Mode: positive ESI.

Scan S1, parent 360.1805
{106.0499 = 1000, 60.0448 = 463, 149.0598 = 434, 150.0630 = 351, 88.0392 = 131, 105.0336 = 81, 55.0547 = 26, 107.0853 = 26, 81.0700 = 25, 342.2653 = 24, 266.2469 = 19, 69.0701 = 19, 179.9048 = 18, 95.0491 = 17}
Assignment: The ion is best explained as C20H26NO5+. Elutes at 352 s.
Peak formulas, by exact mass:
- 60.0448 C2H6NO+
- 88.0392 C3H6NO2+
- 105.0336 C7H5O+
- 106.0499 C3H8NO3+
- 149.0598 C9H9O2+

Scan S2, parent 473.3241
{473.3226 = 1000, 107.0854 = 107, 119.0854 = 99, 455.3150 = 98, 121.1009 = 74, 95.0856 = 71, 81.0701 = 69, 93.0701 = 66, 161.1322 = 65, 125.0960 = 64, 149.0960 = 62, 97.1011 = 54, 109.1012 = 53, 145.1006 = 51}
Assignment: Unknown. Elutes at 286 s.

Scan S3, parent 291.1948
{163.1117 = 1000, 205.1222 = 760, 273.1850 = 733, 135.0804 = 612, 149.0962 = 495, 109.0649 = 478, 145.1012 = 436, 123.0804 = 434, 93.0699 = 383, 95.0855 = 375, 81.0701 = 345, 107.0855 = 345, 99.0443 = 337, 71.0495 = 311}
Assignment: Unknown. Elutes at 210 s.

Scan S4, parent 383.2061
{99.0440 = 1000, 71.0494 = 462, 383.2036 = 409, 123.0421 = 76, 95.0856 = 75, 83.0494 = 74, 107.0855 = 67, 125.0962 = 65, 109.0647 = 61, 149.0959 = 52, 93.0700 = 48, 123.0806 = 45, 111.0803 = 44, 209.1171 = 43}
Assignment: Precursor ion composition C20H31O7+; no structure assigned. Elutes at 242 s.
Peak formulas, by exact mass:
- 71.0494 C4H7O+
- 83.0494 C5H7O+
- 93.0700 C7H9+
- 95.0856 C7H11+
- 99.0440 C5H7O2+
- 107.0855 C8H11+
- 109.0647 C7H9O+
- 111.0803 C7H11O+
- 123.0806 C8H11O+
- 125.0962 C8H13O+
- 149.0959 C10H13O+
- 209.1171 C12H17O3+
- 383.2036 C20H31O7+ precursor

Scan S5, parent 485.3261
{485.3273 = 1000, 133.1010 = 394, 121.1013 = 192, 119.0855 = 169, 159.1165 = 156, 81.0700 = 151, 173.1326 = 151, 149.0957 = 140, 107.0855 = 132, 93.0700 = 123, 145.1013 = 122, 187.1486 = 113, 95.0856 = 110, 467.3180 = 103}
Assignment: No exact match. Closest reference: 11-Keto-beta-boswellic acid, CC1CCC2(C)CCC3(C)C(=C2C1C)CC(=O)C1C2(C)CCC(O)C(C)(C(=O)O)C2CCC13C ([M+H]+ 471.3469), shifted by +13.9793 (+O -H2). Ion C30H45O5+, neutral C30H44O5. The link is tentative. Elutes at 290 s.
Peak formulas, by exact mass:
- 81.0700 C6H9+
- 93.0700 C7H9+
- 95.0856 C7H11+
- 107.0855 C8H11+
- 119.0855 C9H11+
- 133.1010 C10H13+
- 145.1013 C11H13+
- 149.0957 C10H13O+
- 159.1165 C12H15+
- 173.1326 C13H17+
- 187.1486 C14H19+
- 485.3273 C30H45O5+ precursor

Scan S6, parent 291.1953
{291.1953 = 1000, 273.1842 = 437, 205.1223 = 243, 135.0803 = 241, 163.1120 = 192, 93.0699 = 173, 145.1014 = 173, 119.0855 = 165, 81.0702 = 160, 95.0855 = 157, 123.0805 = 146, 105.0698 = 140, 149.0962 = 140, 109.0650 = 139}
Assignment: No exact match. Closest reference: Normethandrone, CC1(O)CCC2C3CCC4=CC(=O)CCC4C3CCC21C ([M+H]+ 289.2162), shifted by +1.9793 (+O -CH2). That gives C18H26O3 ([M+H]+). Treat the relationship as a lead only. Elutes at 256 s.
Peak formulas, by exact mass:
- 81.0702 C6H9+
- 93.0699 C7H9+
- 95.0855 C7H11+
- 105.0698 C8H9+
- 109.0650 C7H9O+
- 119.0855 C9H11+
- 123.0805 C8H11O+
- 135.0803 C9H11O+
- 145.1014 C11H13+
- 149.0962 C10H13O+
- 163.1120 C11H15O+
- 273.1842 C18H25O2+ (loss of H2O)
- 291.1953 C18H27O3+ precursor

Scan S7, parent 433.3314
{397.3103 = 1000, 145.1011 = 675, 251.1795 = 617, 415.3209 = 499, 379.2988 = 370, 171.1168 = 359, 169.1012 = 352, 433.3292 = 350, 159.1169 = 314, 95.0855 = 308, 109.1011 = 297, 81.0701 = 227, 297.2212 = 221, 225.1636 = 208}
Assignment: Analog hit: 2alpha,3beta,12alpha,21,24(R),25-Hexahydroxylanost-8-ene | CC(C)(O)C(O)CCC(CO)C1CCC2(C)C3=C(CC(O)C12C)C1(C)CC(O)C(O)C(C)(C)C1CC3 | [M+H-H2O]+ | delta -58.0419 | -C3H6O. Ion formula C27H45O4+. The link is tentative. Elutes at 285 s.
Peak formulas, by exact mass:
- 81.0701 C6H9+
- 95.0855 C7H11+
- 109.1011 C8H13+
- 145.1011 C11H13+
- 159.1169 C12H15+
- 169.1012 C13H13+
- 171.1168 C13H15+
- 379.2988 C27H39O+ (loss of 3 H2O)
- 397.3103 C27H41O2+ (loss of 2 H2O)
- 415.3209 C27H43O3+ (loss of H2O)
- 433.3292 C27H45O4+ precursor

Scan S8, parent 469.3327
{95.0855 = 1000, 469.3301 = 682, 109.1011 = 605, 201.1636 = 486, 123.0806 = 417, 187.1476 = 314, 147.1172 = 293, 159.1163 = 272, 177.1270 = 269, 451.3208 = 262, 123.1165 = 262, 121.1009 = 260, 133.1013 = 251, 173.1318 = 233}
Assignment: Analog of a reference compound (CC(=CCCC(C)C1CCC2(C)C3=CCC4C(C)(C)C(=O)CCC4(C)C3CCC12C)C(=O)O); mass difference +13.9793, +O -H2. So [M+H]+ of C30H44O4. The formula is firmer than the structure. Elutes at 436 s.
Peak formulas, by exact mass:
- 95.0855 C7H11+
- 109.1011 C8H13+
- 123.0806 C8H11O+
- 123.1165 C9H15+
- 133.1013 C10H13+
- 147.1172 C11H15+
- 159.1163 C12H15+
- 173.1318 C13H17+
- 177.1270 C12H17O+
- 187.1476 C14H19+
- 201.1636 C15H21+
- 451.3208 C30H43O3+ (loss of H2O)
- 469.3301 C30H45O4+ precursor

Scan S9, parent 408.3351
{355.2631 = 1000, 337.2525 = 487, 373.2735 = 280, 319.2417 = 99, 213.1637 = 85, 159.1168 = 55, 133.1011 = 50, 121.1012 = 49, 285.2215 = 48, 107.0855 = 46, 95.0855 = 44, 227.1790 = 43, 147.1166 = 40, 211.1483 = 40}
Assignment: Unassigned. Elutes at 350 s.

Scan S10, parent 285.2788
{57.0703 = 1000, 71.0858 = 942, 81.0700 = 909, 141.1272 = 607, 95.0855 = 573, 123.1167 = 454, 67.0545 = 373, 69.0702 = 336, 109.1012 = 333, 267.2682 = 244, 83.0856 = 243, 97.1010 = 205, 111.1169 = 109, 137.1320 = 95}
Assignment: C18H37O2+; most likely C18H36O2 as [M+H]+. No structure assigned. Elutes at 449 s.
Peak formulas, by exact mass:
- 57.0703 C4H9+
- 67.0545 C5H7+
- 69.0702 C5H9+
- 71.0858 C5H11+
- 81.0700 C6H9+
- 83.0856 C6H11+
- 95.0855 C7H11+
- 97.1010 C7H13+
- 109.1012 C8H13+
- 111.1169 C8H15+
- 123.1167 C9H15+
- 137.1320 C10H17+
- 141.1272 C9H17O+
- 267.2682 C18H35O+ (loss of H2O)

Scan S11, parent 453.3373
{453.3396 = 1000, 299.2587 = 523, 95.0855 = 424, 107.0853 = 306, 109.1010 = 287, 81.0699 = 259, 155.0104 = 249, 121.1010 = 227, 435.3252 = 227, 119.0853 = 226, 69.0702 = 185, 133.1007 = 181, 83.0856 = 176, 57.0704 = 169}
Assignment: Unknown. Elutes at 362 s.

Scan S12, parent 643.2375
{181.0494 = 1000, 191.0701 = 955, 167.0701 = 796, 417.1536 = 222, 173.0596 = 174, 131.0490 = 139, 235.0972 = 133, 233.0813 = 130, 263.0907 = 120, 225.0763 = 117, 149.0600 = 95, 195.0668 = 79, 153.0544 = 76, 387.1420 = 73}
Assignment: C33H39O13+; most likely C33H38O13 as [M+H]+. No structure assigned. Class: Furanoid lignans. Elutes at 257 s.
Peak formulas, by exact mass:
- 131.0490 C9H7O+
- 149.0600 C9H9O2+
- 153.0544 C8H9O3+
- 167.0701 C9H11O3+
- 173.0596 C11H9O2+
- 181.0494 C9H9O4+
- 191.0701 C11H11O3+
- 225.0763 C11H13O5+
- 233.0813 C13H13O4+
- 235.0972 C13H15O4+
- 263.0907 C14H15O5+
- 417.1536 C22H25O8+

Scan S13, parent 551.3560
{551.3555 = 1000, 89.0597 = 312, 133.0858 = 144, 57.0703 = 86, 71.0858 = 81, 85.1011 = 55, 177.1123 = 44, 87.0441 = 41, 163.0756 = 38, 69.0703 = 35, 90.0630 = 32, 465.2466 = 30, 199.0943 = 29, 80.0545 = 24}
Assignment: C29H52NaO8+; most likely C29H52O8 as [M+Na]+. No structure assigned. Elutes at 414 s.
Peak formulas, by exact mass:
- 57.0703 C4H9+
- 69.0703 C5H9+
- 71.0858 C5H11+
- 85.1011 C6H13+
- 87.0441 C4H7O2+
- 163.0756 C10H11O2+
- 199.0943 C8H16NaO4+
- 465.2466 C23H38NaO8+ (loss of C6H14)
- 551.3555 C29H52NaO8+ precursor
Possible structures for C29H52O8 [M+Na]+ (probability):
- CCCCCCC(C)(C)c1ccc(OCCOCCOCCOCCOCCOCCOCCO)cc1 (36%)
- CCCCCCCCCc1ccc(OCCOCCOCCOCCOCCOCCOCCO)cc1 (5%)
- none of these (59%)

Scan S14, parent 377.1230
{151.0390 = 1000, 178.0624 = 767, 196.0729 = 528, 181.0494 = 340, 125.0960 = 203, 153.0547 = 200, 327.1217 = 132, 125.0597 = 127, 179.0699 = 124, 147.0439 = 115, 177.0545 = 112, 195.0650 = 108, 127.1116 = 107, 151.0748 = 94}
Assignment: C19H21O8+; most likely C19H20O8 as [M+H]+. No structure assigned. Elutes at 221 s.
Peak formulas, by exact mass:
- 125.0597 C7H9O2+
- 125.0960 C8H13O+
- 127.1116 C8H15O+
- 147.0439 C9H7O2+
- 151.0390 C8H7O3+
- 151.0748 C9H11O2+
- 153.0547 C8H9O3+
- 177.0545 C10H9O3+
- 178.0624 C10H10O3+•
- 179.0699 C10H11O3+
- 181.0494 C9H9O4+
- 195.0650 C10H11O4+
- 196.0729 C10H12O4+•

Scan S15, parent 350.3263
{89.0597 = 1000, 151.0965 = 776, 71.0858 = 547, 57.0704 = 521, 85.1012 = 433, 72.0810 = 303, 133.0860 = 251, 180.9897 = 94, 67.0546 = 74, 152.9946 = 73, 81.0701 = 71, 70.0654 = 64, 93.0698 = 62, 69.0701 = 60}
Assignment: The ion is C19H44NO4+. Class: Organooxygen compounds. Elutes at 434 s.
Peak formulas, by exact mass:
- 57.0704 C4H9+
- 67.0546 C5H7+
- 69.0701 C5H9+
- 71.0858 C5H11+
- 81.0701 C6H9+
- 85.1012 C6H13+
- 93.0698 C7H9+
- 151.0965 C6H15O4+

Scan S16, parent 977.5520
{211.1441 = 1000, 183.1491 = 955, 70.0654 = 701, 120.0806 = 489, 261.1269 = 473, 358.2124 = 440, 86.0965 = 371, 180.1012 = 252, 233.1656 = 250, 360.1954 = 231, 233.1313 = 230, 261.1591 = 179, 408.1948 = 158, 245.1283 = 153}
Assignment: The ion is C51H77N8O9S+. Class: Carboxylic acids and derivatives. Elutes at 361 s.
Peak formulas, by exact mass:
- 70.0654 C4H8N+
- 86.0965 C5H12N+
- 120.0806 C8H10N+
- 180.1012 C10H14NO2+
- 183.1491 C10H19N2O+
- 233.1313 C10H21N2O2S+
- 233.1656 C14H21N2O+
- 261.1591 C15H21N2O2+

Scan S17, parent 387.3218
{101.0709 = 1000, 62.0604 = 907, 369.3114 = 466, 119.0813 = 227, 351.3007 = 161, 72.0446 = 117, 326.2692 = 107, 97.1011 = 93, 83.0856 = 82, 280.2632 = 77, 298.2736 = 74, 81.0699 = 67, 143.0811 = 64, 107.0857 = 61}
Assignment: C21H43N2O4+; most likely C21H42N2O4 as [M+H]+. No structure assigned. Class: Carboxylic acids and derivatives. Elutes at 386 s.
Peak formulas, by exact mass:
- 62.0604 C2H8NO+
- 72.0446 C3H6NO+
- 81.0699 C6H9+
- 83.0856 C6H11+
- 97.1011 C7H13+
- 101.0709 C4H9N2O+
- 107.0857 C8H11+
- 119.0813 C4H11N2O2+
- 143.0811 C6H11N2O2+
- 280.2632 C18H34NO+
- 298.2736 C18H36NO2+ (loss of C3H7NO2)
- 326.2692 C19H36NO3+ (loss of C2H7NO)
- 351.3007 C21H39N2O2+ (loss of 2 H2O)
- 369.3114 C21H41N2O3+ (loss of H2O)

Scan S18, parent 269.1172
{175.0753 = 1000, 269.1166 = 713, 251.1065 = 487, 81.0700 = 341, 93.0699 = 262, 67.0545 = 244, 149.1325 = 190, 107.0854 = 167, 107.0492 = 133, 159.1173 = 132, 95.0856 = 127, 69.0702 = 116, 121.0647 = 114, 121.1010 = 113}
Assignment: The ion is C17H17O3+. Elutes at 250 s.
Peak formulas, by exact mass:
- 67.0545 C5H7+
- 69.0702 C5H9+
- 81.0700 C6H9+
- 93.0699 C7H9+
- 95.0856 C7H11+
- 107.0492 C7H7O+
- 107.0854 C8H11+
- 121.0647 C8H9O+
- 175.0753 C11H11O2+ (loss of C6H6O)
- 251.1065 C17H15O2+ (loss of H2O)
- 269.1166 C17H17O3+ precursor

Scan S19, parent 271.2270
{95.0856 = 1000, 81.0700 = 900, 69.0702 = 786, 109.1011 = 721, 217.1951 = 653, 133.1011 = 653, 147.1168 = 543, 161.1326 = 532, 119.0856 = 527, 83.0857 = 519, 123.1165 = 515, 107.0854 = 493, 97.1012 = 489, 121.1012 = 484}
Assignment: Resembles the [M+H]+ spectrum of Nephrosteranic acid (CCCCCCCCCCCC1OC(=O)C(C)C1C(=O)O, m/z 299.2217); the precursor differs by -CO. That gives C16H30O3 ([M+H]+). Treat the relationship as a lead only. Elutes at 376 s.
Peak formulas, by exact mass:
- 69.0702 C5H9+
- 81.0700 C6H9+
- 83.0857 C6H11+
- 95.0856 C7H11+
- 97.1012 C7H13+
- 107.0854 C8H11+
- 109.1011 C8H13+
- 119.0856 C9H11+
- 123.1165 C9H15+
- 133.1011 C10H13+
- 147.1168 C11H15+
- 217.1951 C16H25+ (loss of 3 H2O)

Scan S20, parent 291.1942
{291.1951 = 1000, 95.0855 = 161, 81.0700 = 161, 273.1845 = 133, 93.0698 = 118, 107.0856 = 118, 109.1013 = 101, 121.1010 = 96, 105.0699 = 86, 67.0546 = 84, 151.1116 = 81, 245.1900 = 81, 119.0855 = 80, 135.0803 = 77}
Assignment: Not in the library, but it fragments like FA 18:3;O offset by -4.0313 = -H4. Likely C18H26O3, observed as [M+H]+. The formula is firmer than the structure. Elutes at 353 s.
Peak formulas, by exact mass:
- 67.0546 C5H7+
- 81.0700 C6H9+
- 93.0698 C7H9+
- 95.0855 C7H11+
- 105.0699 C8H9+
- 107.0856 C8H11+
- 109.1013 C8H13+
- 119.0855 C9H11+
- 135.0803 C9H11O+
- 151.1116 C10H15O+
- 245.1900 C17H25O+ (loss of CH2O2)
- 273.1845 C18H25O2+ (loss of H2O)
- 291.1951 C18H27O3+ precursor

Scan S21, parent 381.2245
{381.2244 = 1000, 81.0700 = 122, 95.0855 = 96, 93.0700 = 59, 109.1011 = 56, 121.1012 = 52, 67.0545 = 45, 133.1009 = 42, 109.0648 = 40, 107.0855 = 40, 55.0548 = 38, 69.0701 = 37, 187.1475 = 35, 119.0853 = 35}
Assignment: The ion is C19H34NaO6+. This ion alone may not settle the call. Elutes at 373 s.
Peak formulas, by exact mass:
- 55.0548 C4H7+
- 67.0545 C5H7+
- 69.0701 C5H9+
- 81.0700 C6H9+
- 93.0700 C7H9+
- 95.0855 C7H11+
- 107.0855 C8H11+
- 109.0648 C7H9O+
- 109.1011 C8H13+
- 119.0853 C9H11+
- 133.1009 C10H13+
- 187.1475 C14H19+
- 381.2244 C19H34NaO6+ precursor

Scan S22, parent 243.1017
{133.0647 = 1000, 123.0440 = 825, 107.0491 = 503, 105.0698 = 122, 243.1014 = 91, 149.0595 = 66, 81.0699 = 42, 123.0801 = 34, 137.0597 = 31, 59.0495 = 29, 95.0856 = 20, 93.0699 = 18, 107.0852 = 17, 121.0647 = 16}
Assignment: [M+H]+ of Equol (C15H14O3); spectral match. c1cc(O)ccc1C1COc2cc(O)ccc2C1. Compound class: Phenylpropanoids and polyketides / Isoflavonoids. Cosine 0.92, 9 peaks. Elutes at 253 s.
Peak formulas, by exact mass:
- 105.0698 C8H9+
- 107.0491 C7H7O+ hydroxybenzyl
- 121.0647 C8H9O+
- 123.0440 C7H7O2+
- 133.0647 C9H9O+
- 137.0597 C8H9O2+
- 149.0595 C9H9O2+ (*C1COc2cc(O)ccc2C1)
- 243.1014 C15H15O3+ precursor

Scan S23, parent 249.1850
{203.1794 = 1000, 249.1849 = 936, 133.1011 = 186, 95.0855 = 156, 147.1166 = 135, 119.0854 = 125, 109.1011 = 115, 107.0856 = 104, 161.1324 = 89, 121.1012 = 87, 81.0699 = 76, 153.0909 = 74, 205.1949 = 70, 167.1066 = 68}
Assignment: Level 3: related to the [M+H]+ ion of b-Caryophyllene oxide, C=C1CCC2OC2(C)CCC2C1CC2(C)C, with +CO (+27.9949 Da). That gives C16H24O2 ([M+H]+). The link is tentative. Elutes at 454 s.
Peak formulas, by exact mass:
- 81.0699 C6H9+
- 95.0855 C7H11+
- 107.0856 C8H11+
- 109.1011 C8H13+
- 119.0854 C9H11+
- 133.1011 C10H13+
- 147.1166 C11H15+
- 153.0909 C9H13O2+ (loss of C7H12)
- 161.1324 C12H17+ (loss of C4H8O2)
- 167.1066 C10H15O2+ (loss of C6H10)
- 203.1794 C15H23+ (loss of CH2O2)
- 249.1849 C16H25O2+ precursor

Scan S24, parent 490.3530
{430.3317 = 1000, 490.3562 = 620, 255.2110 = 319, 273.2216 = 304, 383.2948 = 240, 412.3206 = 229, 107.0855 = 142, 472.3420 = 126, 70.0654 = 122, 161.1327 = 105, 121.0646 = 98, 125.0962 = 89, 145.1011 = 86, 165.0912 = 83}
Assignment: No annotation. Elutes at 290 s.

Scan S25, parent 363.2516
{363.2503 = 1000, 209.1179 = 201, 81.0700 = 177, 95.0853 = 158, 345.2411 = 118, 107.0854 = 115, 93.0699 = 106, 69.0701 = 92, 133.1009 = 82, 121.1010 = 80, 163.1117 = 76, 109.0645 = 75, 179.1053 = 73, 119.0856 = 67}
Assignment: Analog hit: FA 18:3;O2 | [M+H-H2O]+ | delta +70.0419 | +C4H6O. Ion formula C22H35O4+. The formula is firmer than the structure. Elutes at 358 s.
Peak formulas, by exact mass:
- 69.0701 C5H9+
- 81.0700 C6H9+
- 93.0699 C7H9+
- 95.0853 C7H11+
- 107.0854 C8H11+
- 109.0645 C7H9O+
- 119.0856 C9H11+
- 133.1009 C10H13+
- 163.1117 C11H15O+
- 345.2411 C22H33O3+ (loss of H2O)
- 363.2503 C22H35O4+ precursor

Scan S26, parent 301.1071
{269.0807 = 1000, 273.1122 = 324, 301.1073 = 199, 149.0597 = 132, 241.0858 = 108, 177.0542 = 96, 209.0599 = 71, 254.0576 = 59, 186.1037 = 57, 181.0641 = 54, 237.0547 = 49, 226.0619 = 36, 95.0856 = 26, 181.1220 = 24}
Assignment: The ion is C17H17O5+. Elutes at 247 s.
Peak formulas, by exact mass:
- 149.0597 C9H9O2+
- 177.0542 C10H9O3+
- 181.0641 C13H9O+
- 209.0599 C14H9O2+ (loss of C3H8O3)
- 237.0547 C15H9O3+ (loss of C2H8O2)
- 241.0858 C15H13O3+ (loss of C2H4O2)
- 269.0807 C16H13O4+ (loss of CH4O)
- 273.1122 C16H17O4+ (loss of CO)
- 301.1073 C17H17O5+ precursor

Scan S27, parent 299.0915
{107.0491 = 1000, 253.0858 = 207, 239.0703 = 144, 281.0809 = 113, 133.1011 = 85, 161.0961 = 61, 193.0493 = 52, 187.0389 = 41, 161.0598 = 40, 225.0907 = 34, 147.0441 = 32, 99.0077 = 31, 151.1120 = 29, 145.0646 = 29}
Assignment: The ion is C17H15O5+. Elutes at 212 s.
Peak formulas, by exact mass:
- 107.0491 C7H7O+
- 161.0598 C10H9O2+
- 187.0389 C11H7O3+
- 193.0493 C10H9O4+
- 239.0703 C15H11O3+ (loss of C2H4O2)
- 253.0858 C16H13O3+ (loss of CH2O2)
- 281.0809 C17H13O4+ (loss of H2O)

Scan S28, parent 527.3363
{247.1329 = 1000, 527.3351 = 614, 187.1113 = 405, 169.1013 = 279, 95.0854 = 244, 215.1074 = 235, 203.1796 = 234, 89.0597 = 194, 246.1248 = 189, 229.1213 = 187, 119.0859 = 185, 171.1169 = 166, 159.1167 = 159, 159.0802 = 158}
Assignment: Tentative composition C32H47O6+. Elutes at 462 s.
Peak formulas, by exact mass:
- 95.0854 C7H11+
- 119.0859 C9H11+
- 159.0802 C11H11O+
- 159.1167 C12H15+
- 169.1013 C13H13+
- 171.1169 C13H15+
- 187.1113 C13H15O+
- 203.1796 C15H23+
- 215.1074 C14H15O2+
- 229.1213 C15H17O2+
- 246.1248 C15H18O3+•
- 247.1329 C15H19O3+
- 527.3351 C32H47O6+ precursor

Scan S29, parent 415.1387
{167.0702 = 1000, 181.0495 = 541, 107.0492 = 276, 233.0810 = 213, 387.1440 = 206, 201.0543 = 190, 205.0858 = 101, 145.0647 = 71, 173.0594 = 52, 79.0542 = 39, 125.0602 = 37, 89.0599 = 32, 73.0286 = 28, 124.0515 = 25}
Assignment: The ion is C22H23O8+. Elutes at 215 s.
Peak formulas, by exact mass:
- 107.0492 C7H7O+
- 145.0647 C10H9O+
- 167.0702 C9H11O3+
- 173.0594 C11H9O2+
- 181.0495 C9H9O4+
- 201.0543 C12H9O3+
- 205.0858 C12H13O3+
- 233.0810 C13H13O4+
- 387.1440 C21H23O7+ (loss of CO)
Possible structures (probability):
- COc1cc(C=C(C=O)C(C=O)=Cc2cc(OC)c(O)c(OC)c2)cc(OC)c1O as [M+H]+ (19%)
- C=C(C(=O)c1cc(OC)c(O)c(OC)c1)C(CO)C(=O)c1cc(OC)c(O)c(OC)c1 as [M+H-H2O]+ (7%)
- COc1cc(C2OC(=O)C3C(c4cc(OC)c(O)c(OC)c4)OCC23)cc(OC)c1O as [M+H-H2O]+ (in silico) (4%)
- none of these (70%)

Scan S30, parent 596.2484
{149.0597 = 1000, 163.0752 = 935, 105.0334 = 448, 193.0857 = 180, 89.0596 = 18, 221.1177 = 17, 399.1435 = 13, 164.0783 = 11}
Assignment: C32H38NO10+; most likely C32H34O10 as [M+NH4]+. No structure assigned. Elutes at 420 s.
Peak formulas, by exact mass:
- 105.0334 C7H5O+
- 149.0597 C9H9O2+
- 163.0752 C10H11O2+
- 193.0857 C11H13O3+

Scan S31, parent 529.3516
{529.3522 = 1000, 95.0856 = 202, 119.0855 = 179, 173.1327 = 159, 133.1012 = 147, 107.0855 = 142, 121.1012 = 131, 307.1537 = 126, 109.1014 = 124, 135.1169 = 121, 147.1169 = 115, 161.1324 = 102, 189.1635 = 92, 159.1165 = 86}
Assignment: C32H49O6+; most likely C32H48O6 as [M+H]+. No structure assigned. Elutes at 372 s.
Peak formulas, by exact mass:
- 95.0856 C7H11+
- 107.0855 C8H11+
- 109.1014 C8H13+
- 119.0855 C9H11+
- 133.1012 C10H13+
- 135.1169 C10H15+
- 147.1169 C11H15+
- 159.1165 C12H15+
- 161.1324 C12H17+
- 173.1327 C13H17+
- 189.1635 C14H21+
- 307.1537 C17H23O5+
- 529.3522 C32H49O6+ precursor

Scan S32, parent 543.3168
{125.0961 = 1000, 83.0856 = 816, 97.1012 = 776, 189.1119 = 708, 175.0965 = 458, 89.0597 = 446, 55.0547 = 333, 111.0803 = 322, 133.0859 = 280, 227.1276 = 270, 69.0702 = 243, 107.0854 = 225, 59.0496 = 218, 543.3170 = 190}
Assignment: Precursor ion composition C28H47O10+; no structure assigned. Elutes at 319 s.
Peak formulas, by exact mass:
- 55.0547 C4H7+
- 59.0496 C3H7O+
- 69.0702 C5H9+
- 83.0856 C6H11+
- 89.0597 C4H9O2+
- 97.1012 C7H13+
- 107.0854 C8H11+
- 111.0803 C7H11O+
- 125.0961 C8H13O+
- 133.0859 C6H13O3+
- 175.0965 C8H15O4+
- 189.1119 C9H17O4+
- 227.1276 C12H19O4+
- 543.3170 C28H47O10+ precursor

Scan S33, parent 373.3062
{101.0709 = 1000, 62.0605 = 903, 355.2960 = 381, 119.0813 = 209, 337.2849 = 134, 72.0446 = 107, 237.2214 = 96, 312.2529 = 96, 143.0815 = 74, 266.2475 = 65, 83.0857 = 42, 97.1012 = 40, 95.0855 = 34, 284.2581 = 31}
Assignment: C20H41N2O4+; most likely C20H40N2O4 as [M+H]+. No structure assigned. Class: Carboxylic acids and derivatives. Elutes at 369 s.
Peak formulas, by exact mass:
- 62.0605 C2H8NO+
- 72.0446 C3H6NO+
- 83.0857 C6H11+
- 101.0709 C4H9N2O+
- 119.0813 C4H11N2O2+
- 143.0815 C6H11N2O2+
- 237.2214 C16H29O+
- 266.2475 C17H32NO+
- 312.2529 C18H34NO3+ (loss of C2H7NO)
- 337.2849 C20H37N2O2+ (loss of 2 H2O)
- 355.2960 C20H39N2O3+ (loss of H2O)
Possible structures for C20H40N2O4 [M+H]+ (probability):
- CCCCCCCCCCCCCC(O)CC(=O)NCC(=O)NCCO (in silico) (20%)
- none of these (80%)

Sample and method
Source given for the study: environmental samples
Mass spectrometer: Q Exactive
Preparation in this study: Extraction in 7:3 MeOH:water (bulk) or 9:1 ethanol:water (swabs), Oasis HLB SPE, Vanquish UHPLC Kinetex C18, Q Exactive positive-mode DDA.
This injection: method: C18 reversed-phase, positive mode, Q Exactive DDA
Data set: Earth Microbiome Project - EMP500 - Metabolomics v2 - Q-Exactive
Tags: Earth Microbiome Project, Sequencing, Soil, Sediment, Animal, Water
